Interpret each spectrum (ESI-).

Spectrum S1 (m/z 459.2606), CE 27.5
[59.0139=1000 [C2H3O2-], 71.0139=76 [C3H3O2-], 101.0246=58 [C4H5O3-], 113.0246=39, 399.2393=32, 417.2494=52 [C21H37O8- (C2H2O lost)]]
Interpretation: C23H39O9-; most likely C23H40O9 as [M-H]-. No structure assigned. (p = 0.74).

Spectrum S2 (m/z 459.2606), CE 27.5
[59.0139=1000 [C2H3O2-], 71.0139=70 [C3H3O2-], 85.0297=33, 113.0246=71 [C5H5O3-], 399.2389=46 [C21H35O7- (C2H4O2 lost)]]
Interpretation: Composition C23H39O9-; not identified further. (p = 0.93).

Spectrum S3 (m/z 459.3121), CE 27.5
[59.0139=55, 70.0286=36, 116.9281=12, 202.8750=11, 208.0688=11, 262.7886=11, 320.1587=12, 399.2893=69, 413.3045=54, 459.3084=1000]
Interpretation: Unknown.

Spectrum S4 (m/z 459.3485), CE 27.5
[69.0676=33, 69.0718=30 [C5H9-], 273.1882=20, 275.2031=27 [C18H27O2-], 287.2024=57 [C19H27O2-], 289.2177=177 [C19H29O2-], 291.2334=360 [C19H31O2-], 292.2357=33, 323.2230=139 [C19H31O4-], 459.3503=1000 [precursor]]
Interpretation: C29H47O4-; most likely C29H48O4 as [M-H]-. No structure assigned. Class: Steroids and steroid derivatives. (p = 0.91).

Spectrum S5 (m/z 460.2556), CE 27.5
[59.0139=585 [C2H3O2-], 71.0139=480 [C3H3O2-], 73.0295=196 [C3H5O2-], 85.0297=188 [C4H5O2-], 89.0244=339 [C3H5O3-], 101.0246=397 [C4H5O3-], 113.0248=317 [C5H5O3-], 161.0459=487 [C6H9O5-], 417.2506=1000 [C21H37O8- (HNCO lost)], 418.2550=101]
Interpretation: Composition C22H38NO9-; not identified further. (p = 0.97).

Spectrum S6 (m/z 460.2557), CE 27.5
[59.0139=406 [C2H3O2-], 61.9884=1000, 71.0139=261 [C3H3O2-], 73.0295=76 [C3H5O2-], 85.0296=109 [C4H5O2-], 89.0247=183 [C3H5O3-], 101.0245=173 [C4H5O3-], 113.0247=95 [C5H5O3-], 161.0458=245 [C6H9O5-], 417.2499=347 [C21H37O8- (HNCO lost)]]
Interpretation: Composition C22H38NO9-; not identified further. (p = 0.97).

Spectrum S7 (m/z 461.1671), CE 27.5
[59.0139=1000 [C2H3O2-], 87.0088=434 [C3H3O3-], 101.0245=79 [C4H5O3-], 111.0092=70 [C5H3O3-], 129.0195=175 [C5H5O4-], 147.0300=188 [C5H7O5-], 225.1497=212 [C13H21O3-], 227.1292=489 [C12H19O4-], 269.1400=133 [C14H21O5-], 287.1504=371 [C14H23O6-]]
Interpretation: Composition C20H29O12-; not identified further. (p = 1.00).

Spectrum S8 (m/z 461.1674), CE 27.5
[59.0138=1000 [C2H3O2-], 69.1027=142, 71.0140=126 [C3H3O2-], 129.0198=149 [C5H5O4-], 147.0301=206 [C5H7O5-], 225.1500=205 [C13H21O3-], 227.1290=328 [C12H19O4-], 269.1397=155 [C14H21O5-], 287.1500=240 [C14H23O6-], 417.1765=194 [C19H29O10- (CO2 lost)]]
Interpretation: C20H29O12-; most likely C20H30O12 as [M-H]-. No structure assigned. (p = 0.98).

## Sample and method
Species named by the depositors: Platycodon grandiflorus
Acquired on: Q Exactive
Title: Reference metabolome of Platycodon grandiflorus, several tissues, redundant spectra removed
